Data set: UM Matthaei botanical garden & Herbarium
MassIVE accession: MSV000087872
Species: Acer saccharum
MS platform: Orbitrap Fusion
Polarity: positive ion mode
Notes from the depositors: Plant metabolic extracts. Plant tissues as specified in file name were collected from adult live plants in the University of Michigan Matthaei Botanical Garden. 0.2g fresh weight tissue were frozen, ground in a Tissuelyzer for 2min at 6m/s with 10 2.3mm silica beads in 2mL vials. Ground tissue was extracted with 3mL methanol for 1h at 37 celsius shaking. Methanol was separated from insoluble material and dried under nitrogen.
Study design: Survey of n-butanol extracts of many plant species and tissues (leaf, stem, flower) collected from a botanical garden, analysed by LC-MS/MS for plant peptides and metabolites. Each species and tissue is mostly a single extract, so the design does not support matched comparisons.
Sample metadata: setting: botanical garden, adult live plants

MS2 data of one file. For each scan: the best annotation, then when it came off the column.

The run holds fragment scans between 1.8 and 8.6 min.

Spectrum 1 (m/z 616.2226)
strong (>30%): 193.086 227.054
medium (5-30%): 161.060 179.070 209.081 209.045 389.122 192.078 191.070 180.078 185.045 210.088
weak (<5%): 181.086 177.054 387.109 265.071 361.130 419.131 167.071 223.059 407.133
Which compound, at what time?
C27H38NO15+; most likely C27H34O15 as [M+NH4]+. No structure assigned. Estimated probability 0.98. Retention 272 s.
Peak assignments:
  161.060: C10H9O2+
  179.070: C10H11O3+
  181.086: C10H13O3+
  185.045: C8H9O5+
  191.070: C11H11O3+
  192.078: C11H12O3+•
  193.086: C11H13O3+
  209.045: C10H9O5+
  209.081: C11H13O4+
  227.054: C10H11O6+
  389.122: C20H21O8+

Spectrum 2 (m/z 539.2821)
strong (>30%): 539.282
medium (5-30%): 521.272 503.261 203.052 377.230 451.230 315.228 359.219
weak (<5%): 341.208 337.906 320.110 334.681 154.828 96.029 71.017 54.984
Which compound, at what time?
C26H44NaO10+; most likely C26H44O10 as [M+Na]+. No structure assigned. Estimated probability 0.98. Retention 344 s.
Peak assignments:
  203.052: C6H12NaO6+
  315.228: C19H32NaO2+
  320.110: C13H20O9+•
  341.208: C20H30NaO3+
  359.219: C20H32NaO4+
  377.230: C20H34NaO5+
  521.272: C26H42NaO9+
  539.282: precursor

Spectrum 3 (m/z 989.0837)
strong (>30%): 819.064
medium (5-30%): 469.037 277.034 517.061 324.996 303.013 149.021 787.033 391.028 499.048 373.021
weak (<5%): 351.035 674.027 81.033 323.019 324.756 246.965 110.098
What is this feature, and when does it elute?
The ion is C42H30NaO27+. Likely class: Tannins. This ion alone may not settle the call. Estimated probability 0.96. Retention 259 s.
Peak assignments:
  81.033: C5H5O+
  149.021: C6H6NaO3+
  277.034: C13H9O7+
  351.035: C15H11O10+

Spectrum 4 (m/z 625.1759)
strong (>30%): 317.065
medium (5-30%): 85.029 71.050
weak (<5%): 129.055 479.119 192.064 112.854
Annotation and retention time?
[M+H]+, C28H32O16, COc1cc(-c2oc3cc(O)cc(O)c3c(=O)c2OC2OC(COC3OC(C)C(O)C(O)C3O)C(O)C(O)C2O)ccc1O, isorhamnetin-3-O-rutinoside [level 2] Could also be Isorhamnetin 3-O-neohesperidoside (COc1cc(-c2oc3cc(O)cc(O)c3c(=O)c2OC2OC(CO)C(O)C(O)C2OC2OC(C)C(O)C(O)C2O)ccc1O). Compound class: Flavonoids. Retention 278 s.
Peak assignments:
  71.050: C4H7O+
  85.029: C4H5O2+
  129.055: C6H9O3+
  317.065: C16H13O7+
  479.119: C22H23O12+

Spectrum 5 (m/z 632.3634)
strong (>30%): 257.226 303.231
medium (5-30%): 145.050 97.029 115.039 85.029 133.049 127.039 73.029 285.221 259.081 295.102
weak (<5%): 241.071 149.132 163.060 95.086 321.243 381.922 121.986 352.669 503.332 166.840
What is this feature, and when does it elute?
C31H54NO12+; most likely C31H50O12 as [M+NH4]+. No structure assigned. Likely class: Prenol lipids. Estimated probability 0.96. Retention 353 s.
Peak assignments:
  73.029: C3H5O2+
  85.029: C4H5O2+
  97.029: C5H5O2+
  115.039: C5H7O3+
  127.039: C6H7O3+
  133.049: C5H9O4+
  145.050: C6H9O4+
  149.132: C11H17+
  163.060: C6H11O5+
  241.071: C11H13O6+
  257.226: C19H29+
  259.081: C11H15O7+
  285.221: C20H29O+
  295.102: C11H19O9+
  303.231: C20H31O2+

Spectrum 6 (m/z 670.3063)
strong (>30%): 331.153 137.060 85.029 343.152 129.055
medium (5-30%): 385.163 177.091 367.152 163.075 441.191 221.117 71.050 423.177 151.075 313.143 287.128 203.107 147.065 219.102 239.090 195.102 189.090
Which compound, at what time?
C32H48NO14+; most likely C32H44O14 as [M+NH4]+. No structure assigned. Likely class: 2-arylbenzofuran flavonoids. Estimated probability 0.98. Retention 284 s.
Peak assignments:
  71.050: C4H7O+
  85.029: C4H5O2+
  129.055: C6H9O3+
  137.060: C8H9O2+
  147.065: C6H11O4+
  151.075: C9H11O2+
  163.075: C10H11O2+
  177.091: C11H13O2+
  189.090: C12H13O2+
  195.102: C11H15O3+
  203.107: C13H15O2+
  219.102: C13H15O3+
  221.117: C13H17O3+
  239.090: C12H15O5+
  287.128: C17H19O4+
  313.143: C19H21O4+
  331.153: C19H23O5+
  367.152: C22H23O5+
  385.163: C22H25O6+

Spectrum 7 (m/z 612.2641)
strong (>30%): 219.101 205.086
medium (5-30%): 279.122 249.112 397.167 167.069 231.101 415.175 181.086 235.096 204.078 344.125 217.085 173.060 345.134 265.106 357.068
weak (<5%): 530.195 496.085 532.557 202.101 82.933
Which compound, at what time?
C29H42NO13+; most likely C29H38O13 as [M+NH4]+. No structure assigned. Likely class: Lignan glycosides. Estimated probability 0.99. Retention 319 s.
Peak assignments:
  167.069: C9H11O3+
  173.060: C11H9O2+
  181.086: C10H13O3+
  204.078: C12H12O3+•
  205.086: C12H13O3+
  217.085: C13H13O3+
  219.101: C13H15O3+
  231.101: C14H15O3+
  235.096: C13H15O4+
  249.112: C14H17O4+
  265.106: C14H17O5+
  279.122: C15H19O5+
  344.125: C19H20O6+•
  345.134: C19H21O6+
  357.068: C11H17O13+
  415.175: C23H27O7+
Structure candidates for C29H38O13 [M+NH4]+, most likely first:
  0.18 COc1cc(C2OCC3C(c4cc(OC)c(OC5OC(CO)C(O)C(O)C5O)c(OC)c4)OCC23)cc(OC)c1OC
  0.03 COc1cc(C2OCC3C(c4cc(OC)c(OC)c(OC5OC(CO)C(O)C(O)C5O)c4)OCC23)cc(OC)c1OC (in silico)
  0.79 not listed

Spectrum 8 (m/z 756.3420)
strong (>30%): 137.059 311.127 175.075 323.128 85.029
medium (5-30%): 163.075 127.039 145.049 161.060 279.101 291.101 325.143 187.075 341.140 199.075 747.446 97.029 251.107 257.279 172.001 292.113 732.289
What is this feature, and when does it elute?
C36H54NO16+; most likely C36H50O16 as [M+NH4]+. No structure assigned. Estimated probability 0.95. Retention 362 s.
Peak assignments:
  85.029: C4H5O2+
  97.029: C5H5O2+
  127.039: C6H7O3+
  137.059: C8H9O2+
  145.049: C6H9O4+
  161.060: C10H9O2+
  163.075: C10H11O2+
  175.075: C11H11O2+
  187.075: C12H11O2+
  199.075: C13H11O2+
  251.107: C17H15O2+
  279.101: C18H15O3+
  291.101: C19H15O3+
  292.113: C22H14N+
  311.127: C19H19O4+
  323.128: C20H19O4+
  325.143: C20H21O4+
  341.140: C20H21O5+

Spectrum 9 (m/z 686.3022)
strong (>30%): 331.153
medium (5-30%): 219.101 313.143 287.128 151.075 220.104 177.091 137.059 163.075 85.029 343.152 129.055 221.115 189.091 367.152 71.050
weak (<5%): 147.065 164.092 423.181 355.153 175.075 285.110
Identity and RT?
C32H48NO15+; most likely C32H44O15 as [M+NH4]+. No structure assigned. Likely class: 2-arylbenzofuran flavonoids. Estimated probability 0.99. Retention 257 s.
Peak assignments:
  71.050: C4H7O+
  85.029: C4H5O2+
  129.055: C6H9O3+
  137.059: C8H9O2+
  147.065: C6H11O4+
  151.075: C9H11O2+
  163.075: C10H11O2+
  164.092: C6H14NO4+
  177.091: C11H13O2+
  189.091: C12H13O2+
  219.101: C13H15O3+
  287.128: C17H19O4+
  313.143: C19H21O4+
  331.153: C19H23O5+
  343.152: C20H23O5+
  355.153: C21H23O5+
  367.152: C22H23O5+
Structure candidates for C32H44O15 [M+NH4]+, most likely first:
  0.11 COc1cc(C2Oc3c(OC)cc(CCCO)cc3C2COC2OC(COC3OC(C)C(O)C(O)C3O)C(O)C(O)C2O)ccc1O
  0.05 COc1cc(C2Oc3c(OC)cc(CCCOC4OC(CO)C(O)C(O)C4O)cc3C2COC2OC(C)C(O)C(O)C2O)ccc1O
  0.05 COc1cc(C2Oc3c(OC)cc(CCCO)cc3C2COC2OC(CO)C(O)C(O)C2O)ccc1OC1OC(C)C(O)C(O)C1O (in silico)
  0.79 not listed

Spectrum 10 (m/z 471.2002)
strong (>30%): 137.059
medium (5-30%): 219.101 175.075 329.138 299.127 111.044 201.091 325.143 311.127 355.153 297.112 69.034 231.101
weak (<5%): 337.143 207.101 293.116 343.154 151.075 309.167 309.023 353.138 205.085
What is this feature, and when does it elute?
The ion is C26H31O8+. Estimated probability 0.97. Retention 252 s.
Peak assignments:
  69.034: C4H5O+
  111.044: C6H7O2+
  137.059: C8H9O2+
  175.075: C11H11O2+
  201.091: C13H13O2+
  207.101: C12H15O3+
  219.101: C13H15O3+
  231.101: C14H15O3+
  293.116: C19H17O3+
  297.112: C18H17O4+
  299.127: C18H19O4+
  311.127: C19H19O4+
  325.143: C20H21O4+
  329.138: C19H21O5+
  337.143: C21H21O4+
  343.154: C20H23O5+
  355.153: C21H23O5+

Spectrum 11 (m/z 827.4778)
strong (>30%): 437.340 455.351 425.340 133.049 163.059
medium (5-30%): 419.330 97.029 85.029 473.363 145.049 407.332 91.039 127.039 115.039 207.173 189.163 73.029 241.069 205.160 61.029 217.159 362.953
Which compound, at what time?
C43H71O15+; most likely C43H70O15 as [M+H]+. No structure assigned. Likely class: Prenol lipids. Estimated probability 0.95. Retention 336 s.
Peak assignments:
  61.029: C2H5O2+
  73.029: C3H5O2+
  85.029: C4H5O2+
  91.039: C3H7O3+
  97.029: C5H5O2+
  115.039: C5H7O3+
  127.039: C6H7O3+
  133.049: C5H9O4+
  145.049: C6H9O4+
  163.059: C6H11O5+
  189.163: C14H21+
  207.173: C14H23O+
  217.159: C15H21O+
  241.069: C11H13O6+
  407.332: C29H43O+
  419.330: C30H43O+
  425.340: C29H45O2+
  437.340: C30H45O2+
  455.351: C30H47O3+
  473.363: C30H49O4+

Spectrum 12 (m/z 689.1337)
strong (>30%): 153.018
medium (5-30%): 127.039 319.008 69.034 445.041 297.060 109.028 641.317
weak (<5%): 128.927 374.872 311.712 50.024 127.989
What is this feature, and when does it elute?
C31H29O18+; most likely C31H28O18 as [M+H]+. No structure assigned. Likely class: Tannins. Estimated probability 0.92. Retention 309 s.
Peak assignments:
  69.034: C4H5O+
  109.028: C6H5O2+
  127.039: C6H7O3+
  153.018: C7H5O4+
  297.060: C13H13O8+
  445.041: C20H13O12+

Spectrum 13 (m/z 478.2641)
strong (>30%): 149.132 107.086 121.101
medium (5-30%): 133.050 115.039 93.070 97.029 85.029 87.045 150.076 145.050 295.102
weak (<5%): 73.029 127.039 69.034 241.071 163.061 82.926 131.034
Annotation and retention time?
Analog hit: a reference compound | CC1(C)C2CC=C(COC3OC(COC4OCC(O)(CO)C4O)C(O)C(O)C3O)C1C2 | [M+NH4]+ | delta +14.0157 | +CH2. That gives C22H36O10 ([M+NH4]+). Treat the relationship as a lead only. Retention 321 s.
Peak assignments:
  69.034: C4H5O+
  73.029: C3H5O2+
  85.029: C4H5O2+
  87.045: C4H7O2+
  93.070: C7H9+
  97.029: C5H5O2+
  107.086: C8H11+
  115.039: C5H7O3+
  121.101: C9H13+
  127.039: C6H7O3+
  133.050: C5H9O4+
  145.050: C6H9O4+
  149.132: C11H17+
  150.076: C5H12NO4+

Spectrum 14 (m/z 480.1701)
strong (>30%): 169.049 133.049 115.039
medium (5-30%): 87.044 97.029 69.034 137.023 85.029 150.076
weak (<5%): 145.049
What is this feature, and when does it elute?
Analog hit: Gaultherin | COC(=O)c1ccccc1OC1OC(COC2OCC(O)C(O)C2O)C(O)C(O)C1O | [M+NH4]+ | delta +15.9949 | +O. Likely C19H26O13, observed as [M+NH4]+. The scaffold is a hypothesis. Retention 242 s.
Peak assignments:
  69.034: C4H5O+
  85.029: C4H5O2+
  87.044: C4H7O2+
  97.029: C5H5O2+
  115.039: C5H7O3+
  133.049: C5H9O4+
  137.023: C7H5O3+
  145.049: C6H9O4+
  169.049: C8H9O4+

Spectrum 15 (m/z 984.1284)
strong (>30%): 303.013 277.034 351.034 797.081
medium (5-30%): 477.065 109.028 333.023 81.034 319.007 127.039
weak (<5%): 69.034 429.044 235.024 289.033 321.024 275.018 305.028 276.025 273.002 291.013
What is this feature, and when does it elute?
The ion is C42H34NO27+. Estimated probability 0.98. Retention 259 s.
Peak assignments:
  69.034: C4H5O+
  81.034: C5H5O+
  109.028: C6H5O2+
  127.039: C6H7O3+
  277.034: C13H9O7+
  333.023: C15H9O9+
  351.034: C15H11O10+
  429.044: C20H13O11+
  477.065: C21H17O13+
  797.081: C35H25O22+
Structure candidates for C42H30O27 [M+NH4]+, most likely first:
  0.08 COC(=O)C(=O)CC1C(=O)OC2C3COC(=O)c4cc(O)c(O)c(O)c4-c4c(cc(O)c(O)c4O)C(=O)OC2C(OC(=O)c2cc(O)c(O)c4c2C1C(=O)O4)C(OC(=O)c1cc(O)c(O)c(O)c1)O3
  0.04 COC(=O)C1(O)C(=O)C2=C3C(=O)OC(C2O)C(C2OC(=O)c4cc(O)c(O)c(O)c4-c4c(cc(O)c(O)c4O)C(=O)OCC2OC(=O)c2cc(O)c(O)c(O)c2)OC(=O)c2cc(O)c(O)c(O)c2C31
  0.88 not listed

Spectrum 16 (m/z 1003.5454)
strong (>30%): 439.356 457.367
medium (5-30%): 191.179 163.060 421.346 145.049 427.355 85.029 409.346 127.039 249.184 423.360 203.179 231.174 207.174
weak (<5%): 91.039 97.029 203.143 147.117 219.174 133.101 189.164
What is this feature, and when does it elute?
The ion is C50H83O20+. Estimated probability 0.99. Retention 295 s.
Peak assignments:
  85.029: C4H5O2+
  91.039: C3H7O3+
  127.039: C6H7O3+
  145.049: C6H9O4+
  163.060: C6H11O5+
  191.179: C14H23+
  203.179: C15H23+
  207.174: C14H23O+
  231.174: C16H23O+
  249.184: C16H25O2+
  409.346: C29H45O+
  421.346: C30H45O+
  423.360: C30H47O+
  427.355: C29H47O2+
  439.356: C30H47O2+
  457.367: C30H49O3+

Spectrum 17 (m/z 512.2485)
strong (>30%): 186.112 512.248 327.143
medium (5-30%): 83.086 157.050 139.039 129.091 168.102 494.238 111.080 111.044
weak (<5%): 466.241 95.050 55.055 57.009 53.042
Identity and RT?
The ion is best explained as C25H38NO10+. Retention 297 s.
Peak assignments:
  83.086: C6H11+
  111.044: C6H7O2+
  111.080: C7H11O+
  129.091: C7H13O2+
  139.039: C7H7O3+
  157.050: C7H9O4+
  168.102: C9H14NO2+
  186.112: C9H16NO3+
  327.143: C16H23O7+
  494.238: C25H36NO9+
  512.248: precursor

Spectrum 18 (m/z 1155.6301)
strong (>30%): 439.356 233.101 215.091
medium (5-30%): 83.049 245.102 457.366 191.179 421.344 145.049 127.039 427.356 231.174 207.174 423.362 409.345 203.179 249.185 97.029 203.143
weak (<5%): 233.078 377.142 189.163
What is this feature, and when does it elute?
The ion is C54H95N2O24+. This ion alone may not settle the call. Estimated probability 0.91. Retention 364 s.
Peak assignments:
  83.049: C5H7O+
  97.029: C5H5O2+
  127.039: C6H7O3+
  145.049: C6H9O4+
  189.163: C14H21+
  191.179: C14H23+
  203.143: C14H19O+
  203.179: C15H23+
  207.174: C14H23O+
  215.091: C10H15O5+
  231.174: C16H23O+
  233.101: C10H17O6+
  245.102: C11H17O6+
  249.185: C16H25O2+
  377.142: C16H25O10+
  409.345: C29H45O+
  423.362: C30H47O+
  427.356: C29H47O2+
  439.356: C30H47O2+
  457.366: C30H49O3+
